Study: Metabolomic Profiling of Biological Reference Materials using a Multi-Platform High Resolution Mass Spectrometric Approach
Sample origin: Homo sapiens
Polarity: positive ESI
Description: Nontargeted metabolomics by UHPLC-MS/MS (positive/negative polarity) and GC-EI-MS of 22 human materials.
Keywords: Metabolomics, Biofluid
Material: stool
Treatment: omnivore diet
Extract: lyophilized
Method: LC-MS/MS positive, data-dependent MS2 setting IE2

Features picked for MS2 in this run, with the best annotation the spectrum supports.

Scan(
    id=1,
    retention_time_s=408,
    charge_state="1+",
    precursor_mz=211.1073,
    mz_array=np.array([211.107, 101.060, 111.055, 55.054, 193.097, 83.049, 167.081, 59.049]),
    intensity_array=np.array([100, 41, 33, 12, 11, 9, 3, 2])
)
Ion formula C10H15N2O3+; adduct and structure open.
Peaks:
211.107 C10H15N2O3+ precursor
193.097 C10H13N2O2+ (loss of H2O)
167.081 C8H11N2O2+ (loss of C2H4O)
111.055 C5H7N2O+ (loss of C5H8O2)
101.060 C5H9O2+ (loss of C5H6N2O)
83.049 C5H7O+ (loss of C5H8N2O2)
59.049 C3H7O+ (loss of C7H8N2O2)
55.054 C4H7+ (loss of C6H8N2O3)

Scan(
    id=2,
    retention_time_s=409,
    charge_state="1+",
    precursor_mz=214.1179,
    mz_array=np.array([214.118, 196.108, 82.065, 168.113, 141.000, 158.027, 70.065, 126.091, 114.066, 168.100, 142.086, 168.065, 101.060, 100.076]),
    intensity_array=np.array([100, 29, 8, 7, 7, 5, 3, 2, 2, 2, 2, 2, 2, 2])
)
Ion formula C9H16N3O3+; adduct and structure open.
Peaks:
214.118 C9H16N3O3+ precursor
196.108 C9H14N3O2+ (loss of H2O)
168.113 C8H14N3O+ (loss of CH2O2)
168.065 C8H10NO3+ (loss of CH6N2)
142.086 C7H12NO2+ (loss of C2H4N2O)
126.091 C7H12NO+ (loss of C2H4N2O2)
114.066 C4H8N3O+ (loss of C5H8O2)
101.060 C5H9O2+ (loss of C4H7N3O)
100.076 C5H10NO+ (loss of C4H6N2O2)
82.065 C5H8N+ (loss of C4H8N2O3)
70.065 C4H8N+ (loss of C5H8N2O3)

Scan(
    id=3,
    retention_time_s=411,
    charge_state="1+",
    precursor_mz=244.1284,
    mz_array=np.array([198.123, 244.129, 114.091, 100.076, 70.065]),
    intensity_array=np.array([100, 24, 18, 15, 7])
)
Ion formula C10H18N3O4+; adduct and structure open. Likely class: Carboxylic acids and derivatives.
Peaks:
244.129 C10H18N3O4+ precursor
198.123 C9H16N3O2+ (loss of CH2O2)
114.091 C6H12NO+ (loss of C4H6N2O3)
100.076 C5H10NO+ (loss of C5H8N2O3)
70.065 C4H8N+ (loss of C6H10N2O4)

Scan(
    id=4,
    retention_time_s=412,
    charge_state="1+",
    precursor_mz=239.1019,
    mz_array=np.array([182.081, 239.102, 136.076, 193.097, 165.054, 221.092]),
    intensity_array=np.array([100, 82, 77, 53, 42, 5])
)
Putatively Gly-Tyr (C11H14N2O4, [M+H]+): NCC(O)=NC(Cc1ccc(O)cc1)C(=O)O No standard was run, so an isomer is possible.
Peaks:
239.102 C11H15N2O4+ precursor
193.097 C10H13N2O2+ (loss of CH2O2)
182.081 C9H12NO3+ (loss of C2H3NO)
165.054 C9H9O3+ from *C(Cc1ccc(O)cc1)C(=O)O
136.076 C8H10NO+ tyrosine immonium

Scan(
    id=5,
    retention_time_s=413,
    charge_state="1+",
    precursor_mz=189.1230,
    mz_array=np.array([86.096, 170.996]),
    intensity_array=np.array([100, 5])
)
Likely formula C8H16N2O3 ([M+H]+, ion C8H17N2O3+). Likely class: Carboxylic acids and derivatives.
Peaks:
86.096 C5H12N+ (loss of C3H5NO3)
Possible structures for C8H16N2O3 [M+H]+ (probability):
CCCNC(C)C(=O)NCC(=O)O (in silico) 0.10
Gly-Leu, CC(C)CC(NC(=O)CN)C(=O)O 0.06
not listed 0.84

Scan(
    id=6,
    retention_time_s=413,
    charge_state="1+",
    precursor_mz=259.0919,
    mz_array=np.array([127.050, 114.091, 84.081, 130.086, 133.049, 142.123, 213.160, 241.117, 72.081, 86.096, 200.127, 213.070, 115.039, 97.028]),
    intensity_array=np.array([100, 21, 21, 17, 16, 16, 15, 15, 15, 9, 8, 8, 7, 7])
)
Likely formula C10H14N2O6 ([M+H]+, ion C10H15N2O6+).
Peaks:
133.049 C5H9O4+ (loss of C5H6N2O2)
130.086 C6H12NO2+ (loss of C4H3NO4)
127.050 C5H7N2O2+ (loss of C5H8O4)
115.039 C5H7O3+ (loss of C5H8N2O3)
114.091 C6H12NO+ (loss of C4H3NO5)
97.028 C5H5O2+ (loss of C5H10N2O4)
86.096 C5H12N+ (loss of C5H3NO6)
84.081 C5H10N+ (loss of C5H5NO6)
72.081 C4H10N+ (loss of C6H5NO6)

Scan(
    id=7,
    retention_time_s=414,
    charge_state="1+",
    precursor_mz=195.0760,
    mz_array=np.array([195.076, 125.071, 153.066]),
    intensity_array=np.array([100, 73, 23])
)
Ion formula C9H11N2O3+; adduct and structure open.
Peaks:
195.076 C9H11N2O3+ precursor
153.066 C7H9N2O2+ (loss of C2H2O)
125.071 C6H9N2O+ (loss of C3H2O2)

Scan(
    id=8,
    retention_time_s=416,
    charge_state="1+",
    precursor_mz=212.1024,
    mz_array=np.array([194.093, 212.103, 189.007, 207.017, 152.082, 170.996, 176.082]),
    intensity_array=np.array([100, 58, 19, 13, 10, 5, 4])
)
Likely formula C9H13N3O3 ([M+H]+, ion C9H14N3O3+).
Peaks:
212.103 C9H14N3O3+ precursor
194.093 C9H12N3O2+ (loss of H2O)
176.082 C9H10N3O+ (loss of 2 H2O)
152.082 C7H10N3O+ (loss of C2H4O2)

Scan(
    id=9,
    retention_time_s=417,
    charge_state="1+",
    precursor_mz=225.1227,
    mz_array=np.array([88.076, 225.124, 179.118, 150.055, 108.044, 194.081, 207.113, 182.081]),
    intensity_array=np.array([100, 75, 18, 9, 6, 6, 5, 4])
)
Likely formula C11H16N2O3 ([M+H]+, ion C11H17N2O3+).
Peaks:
225.124 C11H17N2O3+ precursor
207.113 C11H15N2O2+ (loss of H2O)
194.081 C10H12NO3+ (loss of CH5N)
182.081 C9H12NO3+ (loss of C2H5N)
179.118 C10H15N2O+ (loss of CH2O2)
150.055 C8H8NO2+ (loss of C3H9NO)
108.044 C6H6NO+ (loss of C5H11NO2)
88.076 C4H10NO+ (loss of C7H7NO2)

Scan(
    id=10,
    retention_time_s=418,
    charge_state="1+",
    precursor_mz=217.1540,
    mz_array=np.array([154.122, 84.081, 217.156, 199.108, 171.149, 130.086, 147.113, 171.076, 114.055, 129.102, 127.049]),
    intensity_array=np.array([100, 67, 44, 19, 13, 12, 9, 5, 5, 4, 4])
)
Likely formula C10H20N2O3 ([M+H]+, ion C10H21N2O3+).
Peaks:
217.156 C10H21N2O3+ precursor
171.149 C9H19N2O+ (loss of CH2O2)
154.122 C9H16NO+ (loss of CH5NO2)
147.113 C6H15N2O2+ (loss of C4H6O)
130.086 C6H12NO2+ (loss of C4H9NO)
129.102 C6H13N2O+ (loss of C4H8O2)
114.055 C5H8NO2+ (loss of C5H13NO)
84.081 C5H10N+ (loss of C5H11NO3)

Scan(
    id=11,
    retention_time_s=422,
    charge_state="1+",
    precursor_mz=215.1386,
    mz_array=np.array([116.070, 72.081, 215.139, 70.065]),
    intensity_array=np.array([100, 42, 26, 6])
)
Neutral formula C10H18N2O3 ([M+H]+); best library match Valylproline, SMILES N1(C(=O)C(N)C(C)C)CCCC1C(=O)O.
Peaks:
215.139 C10H19N2O3+ precursor
116.070 C5H10NO2+ from *N1CCCC1C(=O)O
72.081 C4H10N+ valine immonium
70.065 C4H8N+ pyrrolinium (proline/pyrrolidine immonium)

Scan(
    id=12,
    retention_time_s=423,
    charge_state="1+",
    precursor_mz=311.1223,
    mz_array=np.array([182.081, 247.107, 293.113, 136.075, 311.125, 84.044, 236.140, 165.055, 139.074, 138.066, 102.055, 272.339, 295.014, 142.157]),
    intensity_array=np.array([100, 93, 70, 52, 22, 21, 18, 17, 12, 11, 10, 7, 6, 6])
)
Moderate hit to alpha-Glutamyl-Tyrosine, NC(CCC(=O)O)C(O)=NC(Cc1ccc(O)cc1)C(=O)O; C14H18N2O6 as [M+H]+. The formula is firmer than the structure.
Peaks:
311.125 C14H19N2O6+ precursor
293.113 C14H17N2O5+ (loss of H2O)
247.107 C13H15N2O3+ (loss of CH2O2 + H2O)
182.081 C9H12NO3+ (loss of C5H7NO3)
165.055 C9H9O3+ (loss of C5H10N2O3)
136.075 C8H10NO+ (loss of C6H9NO5)
102.055 C4H8NO2+
84.044 C4H6NO+

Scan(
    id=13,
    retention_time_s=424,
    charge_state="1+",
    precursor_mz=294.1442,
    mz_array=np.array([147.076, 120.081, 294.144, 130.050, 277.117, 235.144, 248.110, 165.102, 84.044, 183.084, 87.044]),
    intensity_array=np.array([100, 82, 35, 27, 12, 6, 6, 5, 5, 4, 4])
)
Level 3: C14H19N3O4 | [M+H]+ | Phe-Gln or isomer | NC(=O)CCC(NC(=O)C(N)Cc1ccccc1)C(=O)O.
Peaks:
294.144 C14H20N3O4+ precursor
277.117 C14H17N2O4+ (loss of NH3)
165.102 C9H13N2O+ (loss of C5H7NO3)
147.076 C5H11N2O3+ (loss of C9H9NO)
130.050 C5H8NO3+ (loss of C9H12N2O)
120.081 C8H10N+ (loss of C6H10N2O4)
84.044 C4H6NO+

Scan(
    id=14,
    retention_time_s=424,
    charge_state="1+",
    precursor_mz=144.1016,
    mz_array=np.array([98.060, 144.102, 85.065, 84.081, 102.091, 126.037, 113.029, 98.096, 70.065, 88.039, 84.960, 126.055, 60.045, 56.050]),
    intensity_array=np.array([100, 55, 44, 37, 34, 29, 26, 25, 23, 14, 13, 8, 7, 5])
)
Ion formula C7H14NO2+; adduct and structure open.
Peaks:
144.102 C7H14NO2+ precursor
102.091 C5H12NO+ (loss of C2H2O)
98.096 C6H12N+ (loss of CH2O2)
98.060 C5H8NO+ (loss of C2H6O)
88.039 C3H6NO2+ (loss of C4H8)
85.065 C5H9O+ (loss of C2H5NO)
84.081 C5H10N+ (loss of C2H4O2)
70.065 C4H8N+ (loss of C3H6O2)
60.045 C2H6NO+ (loss of C5H8O)
56.050 C3H6N+ (loss of C4H8O2)

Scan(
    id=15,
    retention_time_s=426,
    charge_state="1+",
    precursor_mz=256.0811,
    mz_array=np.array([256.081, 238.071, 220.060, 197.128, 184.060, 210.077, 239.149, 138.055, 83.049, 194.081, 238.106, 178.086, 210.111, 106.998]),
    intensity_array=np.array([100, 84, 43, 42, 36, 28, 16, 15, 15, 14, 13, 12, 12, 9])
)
Ion formula C11H14NO6+; adduct and structure open.
Peaks:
256.081 C11H14NO6+ precursor
238.071 C11H12NO5+ (loss of H2O)
220.060 C11H10NO4+ (loss of 2 H2O)
210.077 C10H12NO4+ (loss of CH2O2)
194.081 C10H12NO3+ (loss of CH2O3)
184.060 C8H10NO4+ (loss of C3H4O2)
178.086 C10H12NO2+ (loss of CH2O4)
138.055 C7H8NO2+ (loss of C4H6O4)
83.049 C5H7O+ (loss of C6H7NO5)
Possible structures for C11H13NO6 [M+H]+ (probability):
2-[di(prop-2-enoyl)amino]pentanedioic acid, C=CC(=O)N(C(=O)C=C)C(CCC(=O)O)C(=O)O 0.09
2-[(2-methylfuran-3-carbonyl)amino]pentanedioic acid, Cc1occc1C(=O)NC(CCC(=O)O)C(=O)O 0.03
not listed 0.88

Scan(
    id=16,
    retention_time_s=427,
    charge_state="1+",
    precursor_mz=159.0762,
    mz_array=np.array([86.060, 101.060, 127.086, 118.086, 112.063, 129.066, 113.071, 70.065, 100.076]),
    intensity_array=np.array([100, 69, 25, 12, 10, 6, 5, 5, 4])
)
Likely formula C6H10N2O3 ([M+H]+, ion C6H11N2O3+).
Peaks:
129.066 C5H9N2O2+ (loss of CH2O)
113.071 C5H9N2O+ (loss of CH2O2)
101.060 C5H9O2+ (loss of CH2N2O)
100.076 C5H10NO+ (loss of CHNO2)
86.060 C4H8NO+ (loss of C2H3NO2)
70.065 C4H8N+ (loss of C2H3NO3)

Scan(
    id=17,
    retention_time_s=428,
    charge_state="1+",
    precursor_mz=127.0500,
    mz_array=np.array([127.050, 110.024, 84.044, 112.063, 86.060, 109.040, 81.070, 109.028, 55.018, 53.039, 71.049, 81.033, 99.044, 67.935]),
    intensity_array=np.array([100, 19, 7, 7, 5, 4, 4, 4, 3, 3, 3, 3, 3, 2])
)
Ion formula C5H7N2O2+; adduct and structure open. May be an in-source fragment.
Peaks:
127.050 C5H7N2O2+ precursor
110.024 C5H4NO2+ (loss of NH3)
109.040 C5H5N2O+ (loss of H2O)
84.044 C4H6NO+ (loss of HNCO)
71.049 C4H7O+ (loss of CN2O)
55.018 C3H3O+ (loss of C2H4N2O)
53.039 C4H5+ (loss of CH2N2O2)

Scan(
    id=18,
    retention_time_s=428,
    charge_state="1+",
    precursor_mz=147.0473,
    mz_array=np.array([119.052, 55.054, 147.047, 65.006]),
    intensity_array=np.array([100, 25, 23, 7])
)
Ion formula C6H11O2S+; adduct and structure open.
Peaks:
147.047 C6H11O2S+ precursor
119.052 C5H11OS+ (loss of CO)
65.006 CH5OS+ (loss of C5H6O)
55.054 C4H7+ (loss of C2H4O2S)

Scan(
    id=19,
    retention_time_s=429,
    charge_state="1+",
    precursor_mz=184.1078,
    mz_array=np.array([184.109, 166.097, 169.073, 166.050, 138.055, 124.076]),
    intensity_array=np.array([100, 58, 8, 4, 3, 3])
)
Likely formula C8H13N3O2 ([M+H]+, ion C8H14N3O2+).
Peaks:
184.109 C8H14N3O2+ precursor
166.097 C8H12N3O+ (loss of H2O)
138.055 C7H8NO2+ (loss of CH6N2)
124.076 C7H10NO+ (loss of CH4N2O)

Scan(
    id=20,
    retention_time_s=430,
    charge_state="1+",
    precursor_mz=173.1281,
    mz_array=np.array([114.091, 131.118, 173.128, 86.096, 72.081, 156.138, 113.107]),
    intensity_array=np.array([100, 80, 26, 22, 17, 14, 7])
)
Level 2: N-(4-acetamidobutyl)acetamide | C8H16N2O2 | [M+H]+ | CC(=O)NCCCCNC(C)=O.
Peaks:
173.128 C8H17N2O2+ precursor
131.118 C6H15N2O+ (loss of C2H2O)
114.091 C6H12NO+ from *CCCCNC(C)=O
113.107 C6H13N2+ (loss of C2H4O2)
86.096 C5H12N+ (loss of C3H5NO2)
72.081 C4H10N+ (loss of C4H7NO2)

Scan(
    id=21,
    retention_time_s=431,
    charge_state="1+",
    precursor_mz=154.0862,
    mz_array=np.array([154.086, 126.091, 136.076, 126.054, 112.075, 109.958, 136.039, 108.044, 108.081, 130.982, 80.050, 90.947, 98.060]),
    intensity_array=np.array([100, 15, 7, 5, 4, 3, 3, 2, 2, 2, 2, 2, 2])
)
Ion formula C8H12NO2+; adduct and structure open.
Peaks:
154.086 C8H12NO2+ precursor
136.076 C8H10NO+ (loss of H2O)
126.091 C7H12NO+ (loss of CO)
126.054 C6H8NO2+ (loss of C2H4)
112.075 C6H10NO+ (loss of C2H2O)
108.081 C7H10N+ (loss of CH2O2)
108.044 C6H6NO+ (loss of C2H6O)
98.060 C5H8NO+ (loss of C3H4O)
80.050 C5H6N+ (loss of C3H6O2)

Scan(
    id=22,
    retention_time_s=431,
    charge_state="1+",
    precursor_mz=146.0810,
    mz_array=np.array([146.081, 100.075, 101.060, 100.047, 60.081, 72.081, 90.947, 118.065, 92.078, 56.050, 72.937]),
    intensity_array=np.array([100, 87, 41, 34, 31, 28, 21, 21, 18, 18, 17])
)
Likely formula C6H11NO3 ([M+H]+, ion C6H12NO3+).
Peaks:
146.081 C6H12NO3+ precursor
101.060 C5H9O2+ (loss of CH3NO)
100.075 C5H10NO+ (loss of CH2O2)
72.081 C4H10N+ (loss of C2H2O3)
60.081 C3H10N+ (loss of C3H2O3)
56.050 C3H6N+ (loss of C3H6O3)
Possible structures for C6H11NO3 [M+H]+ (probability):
N-(2-Carboxymethyl)-morpholine, O=C(O)CN1CCOCC1 0.28
not listed 0.72

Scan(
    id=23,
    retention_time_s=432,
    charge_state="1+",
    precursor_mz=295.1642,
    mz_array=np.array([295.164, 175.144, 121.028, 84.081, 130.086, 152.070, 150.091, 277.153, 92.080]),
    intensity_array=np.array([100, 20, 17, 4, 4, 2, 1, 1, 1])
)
Likely formula C15H22N2O4 ([M+H]+, ion C15H23N2O4+).
Peaks:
295.164 C15H23N2O4+ precursor
175.144 C8H19N2O2+ (loss of C7H4O2)
152.070 C8H10NO2+ (loss of C7H13NO2)
150.091 C9H12NO+ (loss of C6H11NO3)
130.086 C6H12NO2+ (loss of C9H11NO2)
121.028 C7H5O2+ (loss of C8H18N2O2)
84.081 C5H10N+

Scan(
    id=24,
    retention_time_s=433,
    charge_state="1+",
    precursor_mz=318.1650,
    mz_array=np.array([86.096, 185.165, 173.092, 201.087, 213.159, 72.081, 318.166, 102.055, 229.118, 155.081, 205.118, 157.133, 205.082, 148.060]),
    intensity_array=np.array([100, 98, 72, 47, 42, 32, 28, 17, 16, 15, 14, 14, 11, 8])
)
Likely formula C13H23N3O6 ([M+H]+, ion C13H24N3O6+). Likely class: Polypeptides.
Peaks:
318.166 C13H24N3O6+ precursor
229.118 C10H17N2O4+ (loss of C3H7NO2)
213.159 C11H21N2O2+ (loss of C2H3NO4)
205.118 C8H17N2O4+ (loss of C5H7NO2)
205.082 C7H13N2O5+ (loss of C6H11NO)
201.087 C8H13N2O4+ (loss of C5H11NO2)
185.165 C10H21N2O+ (loss of C3H3NO5)
173.092 C7H13N2O3+ (loss of C6H11NO3)
157.133 C8H17N2O+ (loss of C5H7NO5)
155.081 C7H11N2O2+ (loss of C6H13NO4)
148.060 C5H10NO4+ (loss of C8H14N2O2)
102.055 C4H8NO2+
86.096 C5H12N+
72.081 C4H10N+

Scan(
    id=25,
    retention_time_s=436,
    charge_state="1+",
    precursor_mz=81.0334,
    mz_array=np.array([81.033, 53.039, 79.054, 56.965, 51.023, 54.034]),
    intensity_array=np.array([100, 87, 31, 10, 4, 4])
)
Ion formula C5H5O+; adduct and structure open.
Peaks:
81.033 C5H5O+ precursor
53.039 C4H5+ (loss of CO)
51.023 C4H3+ (loss of CH2O)

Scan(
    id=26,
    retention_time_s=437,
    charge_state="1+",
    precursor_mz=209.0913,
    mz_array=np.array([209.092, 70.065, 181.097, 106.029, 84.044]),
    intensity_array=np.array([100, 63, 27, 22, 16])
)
Ion formula C10H13N2O3+; adduct and structure open.
Peaks:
209.092 C10H13N2O3+ precursor
181.097 C9H13N2O2+ (loss of CO)
106.029 C6H4NO+ (loss of C4H9NO2)
84.044 C4H6NO+ (loss of C6H7NO2)
70.065 C4H8N+ (loss of C6H5NO3)

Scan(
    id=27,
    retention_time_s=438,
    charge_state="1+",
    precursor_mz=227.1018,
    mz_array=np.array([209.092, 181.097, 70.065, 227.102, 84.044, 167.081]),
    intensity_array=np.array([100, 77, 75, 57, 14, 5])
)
Ion formula C10H15N2O4+; adduct and structure open.
Peaks:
227.102 C10H15N2O4+ precursor
209.092 C10H13N2O3+ (loss of H2O)
181.097 C9H13N2O2+ (loss of CH2O2)
167.081 C8H11N2O2+ (loss of C2H4O2)
84.044 C4H6NO+ (loss of C6H9NO3)
70.065 C4H8N+ (loss of C6H7NO4)

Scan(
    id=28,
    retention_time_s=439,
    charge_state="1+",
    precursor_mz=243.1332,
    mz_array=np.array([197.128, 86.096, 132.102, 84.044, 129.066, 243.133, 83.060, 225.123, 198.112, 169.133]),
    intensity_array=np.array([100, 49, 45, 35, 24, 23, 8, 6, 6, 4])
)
Likely formula C11H18N2O4 ([M+H]+, ion C11H19N2O4+). Likely class: Carboxylic acids and derivatives.
Peaks:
243.133 C11H19N2O4+ precursor
225.123 C11H17N2O3+ (loss of H2O)
198.112 C10H16NO3+ (loss of CH3NO)
197.128 C10H17N2O2+ (loss of CH2O2)
169.133 C9H17N2O+ (loss of C2H2O3)
132.102 C6H14NO2+ (loss of C5H5NO2)
129.066 C5H9N2O2+ (loss of C6H10O2)
86.096 C5H12N+ (loss of C6H7NO4)
84.044 C4H6NO+ (loss of C7H13NO3)
83.060 C4H7N2+ (loss of C7H12O4)
Possible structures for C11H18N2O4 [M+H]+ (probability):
3-(5-butan-2-yl-3,6-dioxopiperazin-2-yl)propanoic acid, CCC(C)C1NC(=O)C(CCC(=O)O)NC1=O 0.04
PyroglutamylIsoleucine, CCC(C)C(NC(=O)C1CCC(=O)N1)C(=O)O 0.04
Pyroglutamylleucine, CC(C)CC(NC(=O)C1CCC(=O)N1)C(=O)O 0.04
not listed 0.88

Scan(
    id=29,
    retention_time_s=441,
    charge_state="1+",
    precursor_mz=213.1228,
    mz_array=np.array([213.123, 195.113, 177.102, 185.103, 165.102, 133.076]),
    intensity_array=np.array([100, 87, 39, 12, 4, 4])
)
Likely formula C10H16N2O3 ([M+H]+, ion C10H17N2O3+).
Peaks:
213.123 C10H17N2O3+ precursor
195.113 C10H15N2O2+ (loss of H2O)
177.102 C10H13N2O+ (loss of 2 H2O)
165.102 C9H13N2O+ (loss of CH4O2)
133.076 C8H9N2+ (loss of C2H8O3)
Possible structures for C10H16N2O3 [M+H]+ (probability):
OCCc1cnc(CCO)c(CCO)n1 (in silico) 0.15
CC(O)c1nc(CCO)cnc1CCO (in silico) 0.03
not listed 0.82

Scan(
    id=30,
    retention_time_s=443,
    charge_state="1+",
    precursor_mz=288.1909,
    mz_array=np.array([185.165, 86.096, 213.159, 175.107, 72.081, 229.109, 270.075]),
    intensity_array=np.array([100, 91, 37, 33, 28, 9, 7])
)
Likely formula C13H25N3O4 ([M+H]+, ion C13H26N3O4+). Likely class: Polypeptides.
Peaks:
213.159 C11H21N2O2+ (loss of C2H5NO2)
185.165 C10H21N2O+ (loss of C3H5NO3)
175.107 C7H15N2O3+ (loss of C6H11NO)
86.096 C5H12N+
72.081 C4H10N+
Possible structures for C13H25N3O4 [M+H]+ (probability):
Ile-Val-Gly, CCC(C)C(N)C(=O)NC(C(=O)NCC(=O)O)C(C)C 0.43
Val-Ile-Gly, CCC(C)C(NC(=O)C(N)C(C)C)C(=O)NCC(=O)O 0.04
not listed 0.53

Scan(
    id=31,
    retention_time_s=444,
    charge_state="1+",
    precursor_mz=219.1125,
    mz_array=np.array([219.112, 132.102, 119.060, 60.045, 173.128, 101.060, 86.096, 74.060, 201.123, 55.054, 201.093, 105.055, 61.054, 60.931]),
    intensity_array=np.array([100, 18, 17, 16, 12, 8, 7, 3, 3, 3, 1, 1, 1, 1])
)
The ion is best explained as C12H15N2O2+.
Peaks:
219.112 C12H15N2O2+ precursor
119.060 C7H7N2+ (loss of C5H8O2)
101.060 C5H9O2+ (loss of C7H6N2)
74.060 C3H8NO+ (loss of C9H7NO)
60.045 C2H6NO+ (loss of C10H9NO)
55.054 C4H7+ (loss of C8H8N2O2)

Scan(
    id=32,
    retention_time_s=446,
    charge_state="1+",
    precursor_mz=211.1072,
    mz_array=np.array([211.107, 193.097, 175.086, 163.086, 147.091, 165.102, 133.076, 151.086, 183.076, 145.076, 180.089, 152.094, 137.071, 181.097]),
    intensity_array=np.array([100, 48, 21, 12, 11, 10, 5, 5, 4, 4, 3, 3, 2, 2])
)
Ion formula C10H15N2O3+; adduct and structure open.
Peaks:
211.107 C10H15N2O3+ precursor
193.097 C10H13N2O2+ (loss of H2O)
183.076 C8H11N2O3+ (loss of C2H4)
181.097 C9H13N2O2+ (loss of CH2O)
175.086 C10H11N2O+ (loss of 2 H2O)
165.102 C9H13N2O+ (loss of CH2O2)
163.086 C9H11N2O+ (loss of CH4O2)
151.086 C8H11N2O+ (loss of C2H4O2)
147.091 C9H11N2+ (loss of CH2O2 + H2O)
145.076 C9H9N2+ (loss of CH6O3)
137.071 C7H9N2O+ (loss of C3H6O2)
133.076 C8H9N2+ (loss of C2H6O3)

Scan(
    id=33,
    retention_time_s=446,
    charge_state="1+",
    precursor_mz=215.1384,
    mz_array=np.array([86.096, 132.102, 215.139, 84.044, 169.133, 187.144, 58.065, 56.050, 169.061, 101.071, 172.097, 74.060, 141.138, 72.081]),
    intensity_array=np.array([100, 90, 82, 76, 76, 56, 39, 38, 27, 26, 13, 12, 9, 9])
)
Ion formula C10H19N2O3+; adduct and structure open.
Peaks:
215.139 C10H19N2O3+ precursor
187.144 C9H19N2O2+ (loss of CO)
172.097 C8H14NO3+ (loss of C2H5N)
169.133 C9H17N2O+ (loss of CH2O2)
141.138 C8H17N2+ (loss of C2H2O3)
132.102 C6H14NO2+ (loss of C4H5NO)
101.071 C4H9N2O+ (loss of C6H10O2)
86.096 C5H12N+ (loss of C5H7NO3)
84.044 C4H6NO+ (loss of C6H13NO2)
74.060 C3H8NO+ (loss of C7H11NO2)
72.081 C4H10N+ (loss of C6H9NO3)
58.065 C3H8N+ (loss of C7H11NO3)
56.050 C3H6N+ (loss of C7H13NO3)
